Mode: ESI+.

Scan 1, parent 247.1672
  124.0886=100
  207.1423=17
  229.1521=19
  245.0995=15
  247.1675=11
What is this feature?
Ion formula C14H24NaO2+; adduct and structure open. Another ion of the same compound would help confirm this. Estimated probability 0.95. Observed at 5.1 min.

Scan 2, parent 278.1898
  91.0535=2 = C7H7+ benzyl/tropylium
  105.0692=3 = C8H9+
  117.0696=3 = C9H9+
  155.0843=1 = C12H11+
  178.0770=1
  179.0855=2 = C14H11+
  191.0850=4 = C15H11+
  203.0886=1
  204.0938=1
  205.1012=2 = C16H13+
  218.1097=3
  233.1334=13 = C18H17+
  234.1370=2
  278.1906=100 = C20H24N+ precursor
What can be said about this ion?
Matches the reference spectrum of Amitriptyline. Formula C20H23N, ion [M+H]+, structure C(CCN(C)C)=C1c2ccccc2CCc2ccccc21. Compound class: Dibenzocycloheptenes. Observed at 4.1 min.

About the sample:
Mass spectrometer: maXis
Study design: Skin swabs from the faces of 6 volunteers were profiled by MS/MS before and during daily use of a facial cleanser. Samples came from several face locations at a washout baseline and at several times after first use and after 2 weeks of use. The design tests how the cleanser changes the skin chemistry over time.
Run type: blank
Study: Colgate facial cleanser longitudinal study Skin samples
Keywords: Facial cleanser, skin, temporal
